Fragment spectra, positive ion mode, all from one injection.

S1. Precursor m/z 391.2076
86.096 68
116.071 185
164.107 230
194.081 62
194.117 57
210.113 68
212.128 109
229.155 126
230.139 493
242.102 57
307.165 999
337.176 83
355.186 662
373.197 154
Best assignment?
Ion C17H31N2O8+, likely [M+H]+ of C17H30N2O8; structure open. Likely class: Carboxylic acids and derivatives. RT 65 s.
Annotated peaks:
- m/z 86.096 C5H12N+
- m/z 116.071 C5H10NO2+
- m/z 164.107 C10H14NO+
- m/z 194.081 C10H12NO3+
- m/z 194.117 C11H16NO2+
- m/z 210.113 C11H16NO3+
- m/z 212.128 C11H18NO3+
- m/z 229.155 C11H21N2O3+
- m/z 230.139 C11H20NO4+
- m/z 242.102 C11H16NO5+
- m/z 307.165 C16H23N2O4+
- m/z 337.176 C17H25N2O5+
- m/z 355.186 C17H27N2O6+
- m/z 373.197 C17H29N2O7+
Chance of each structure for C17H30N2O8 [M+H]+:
- CC(C)CC(NCC(=O)C(O)C(O)C(O)CO)C(=O)N1CCCC1C(=O)O (in silico), p=15%
- not listed, p=85%

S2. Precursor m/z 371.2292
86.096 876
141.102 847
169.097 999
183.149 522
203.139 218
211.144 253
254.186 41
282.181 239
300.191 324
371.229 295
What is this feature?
Ion C17H31N4O5+, likely [M+H]+ of C17H30N4O5; structure open. Likely class: Polypeptides. RT 65 s.
Annotated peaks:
- m/z 86.096 C5H12N+
- m/z 141.102 C7H13N2O+
- m/z 169.097 C8H13N2O2+
- m/z 183.149 C10H19N2O+
- m/z 203.139 C9H19N2O3+
- m/z 211.144 C11H19N2O2+
- m/z 254.186 C13H24N3O2+
- m/z 282.181 C14H24N3O3+
- m/z 300.191 C14H26N3O4+
- m/z 371.229 precursor
Chance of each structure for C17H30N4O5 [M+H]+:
- CC(C)CC(NC(=O)C1CCCN1C(=O)C(C)N)C(=O)NC(C)C(=O)O (in silico), p=16%
- not listed, p=84%

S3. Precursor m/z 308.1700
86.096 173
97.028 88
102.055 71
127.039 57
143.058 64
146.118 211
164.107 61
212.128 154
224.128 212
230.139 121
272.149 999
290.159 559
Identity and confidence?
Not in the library, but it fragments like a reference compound (CC(C)CC(NC(C=O)C(O)C(O)C(O)CO)C(=O)O) offset by +14.0157 = +CH2. 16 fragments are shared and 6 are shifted. Ion C13H26NO7+, neutral C13H25NO7. Suggests one more CH2 (methylated form or homolog). The link is tentative. RT 65 s.
Annotated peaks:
- m/z 86.096 C5H12N+
- m/z 97.028 C5H5O2+
- m/z 127.039 C6H7O3+
- m/z 146.118 C7H16NO2+
- m/z 164.107 C10H14NO+
- m/z 212.128 C11H18NO3+
- m/z 224.128 C12H18NO3+
- m/z 230.139 C11H20NO4+
- m/z 272.149 C13H22NO5+
- m/z 290.159 C13H24NO6+

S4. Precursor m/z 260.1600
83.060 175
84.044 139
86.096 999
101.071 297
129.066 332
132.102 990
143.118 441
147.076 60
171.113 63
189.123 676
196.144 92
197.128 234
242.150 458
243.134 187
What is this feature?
Ion C11H22N3O4+, likely [M+H]+ of C11H21N3O4; structure open. Likely class: Polypeptides. RT 66 s.
Annotated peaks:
- m/z 83.060 C4H7N2+
- m/z 84.044 C4H6NO+
- m/z 86.096 C5H12N+
- m/z 101.071 C4H9N2O+
- m/z 129.066 C5H9N2O2+
- m/z 132.102 C6H14NO2+
- m/z 143.118 C7H15N2O+
- m/z 147.076 C5H11N2O3+
- m/z 171.113 C8H15N2O2+
- m/z 189.123 C8H17N2O3+
- m/z 196.144 C10H18N3O+
- m/z 197.128 C10H17N2O2+
- m/z 242.150 C11H20N3O3+
- m/z 243.134 C11H19N2O4+
Chance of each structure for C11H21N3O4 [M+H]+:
- Ala-Gly-Leu, CC(C)CC(NC(=O)CNC(=O)C(C)N)C(=O)O, p=26%
- Ala-Gly-Ile, CCC(C)C(NC(=O)CNC(=O)C(C)N)C(=O)O, p=7%
- not listed, p=67%

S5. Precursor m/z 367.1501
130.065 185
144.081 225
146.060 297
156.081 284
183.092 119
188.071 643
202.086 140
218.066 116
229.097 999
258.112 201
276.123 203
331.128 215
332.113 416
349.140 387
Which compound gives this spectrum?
Formula C17H22N2O7, ion [M+H]+. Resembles 1-beta-D-Glucopyranosyl-L-tryptophan (NC(Cc1cn(C2OC(CO)C(O)C(O)C2O)c2ccccc12)C(=O)O) but not peak for peak; possibly an isomer. Belongs to Nucleosides, nucleotides, and analogues / Nucleoside and nucleotide analogues. RT 67 s.
Annotated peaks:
- m/z 130.065 C9H8N+
- m/z 144.081 C10H10N+
- m/z 146.060 C9H8NO+
- m/z 156.081 C11H10N+
- m/z 183.092 C12H11N2+
- m/z 188.071 C11H10NO2+
- m/z 202.086 C12H12NO2+
- m/z 218.066 C8H12NO6+
- m/z 229.097 C13H13N2O2+
- m/z 258.112 C15H16NO3+
- m/z 276.123 C15H18NO4+
- m/z 332.113 C17H18NO6+

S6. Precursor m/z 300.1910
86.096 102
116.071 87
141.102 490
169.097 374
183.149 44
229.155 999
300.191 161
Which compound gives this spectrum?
Ion formula C14H26N3O4+; adduct and structure open. RT 68 s.
Annotated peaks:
- m/z 86.096 C5H12N+
- m/z 116.071 C5H10NO2+
- m/z 141.102 C7H13N2O+
- m/z 169.097 C8H13N2O2+
- m/z 183.149 C10H19N2O+
- m/z 229.155 C11H21N2O3+
- m/z 300.191 precursor

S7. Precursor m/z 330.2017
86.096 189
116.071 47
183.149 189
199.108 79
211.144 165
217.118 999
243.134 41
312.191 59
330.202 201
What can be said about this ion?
Ion C15H28N3O5+, likely [M+H]+ of C15H27N3O5; structure open. RT 69 s.
Annotated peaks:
- m/z 86.096 C5H12N+
- m/z 116.071 C5H10NO2+
- m/z 183.149 C10H19N2O+
- m/z 199.108 C9H15N2O3+
- m/z 211.144 C11H19N2O2+
- m/z 217.118 C9H17N2O4+
- m/z 243.134 C11H19N2O4+
- m/z 312.191 C15H26N3O4+
- m/z 330.202 precursor
Chance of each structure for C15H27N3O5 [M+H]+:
- Ile-Pro-Thr, CCC(C)C(N)C(=O)N1CCCC1C(=O)NC(C(=O)O)C(C)O, p=20%
- Leu-Pro-Thr, CC(C)CC(N)C(=O)N1CCCC1C(=O)NC(C(=O)O)C(C)O, p=5%
- not listed, p=75%

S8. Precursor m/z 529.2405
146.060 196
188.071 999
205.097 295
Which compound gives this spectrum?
Not annotated. RT 70 s.

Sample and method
Species: Zea mays
Instrument: Q-Exactive
Preparation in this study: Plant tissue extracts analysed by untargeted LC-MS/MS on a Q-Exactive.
Sample: treatment: uninoculated control; material: seed; time: time point T3
Data set: Corn Time Laps II
Tags: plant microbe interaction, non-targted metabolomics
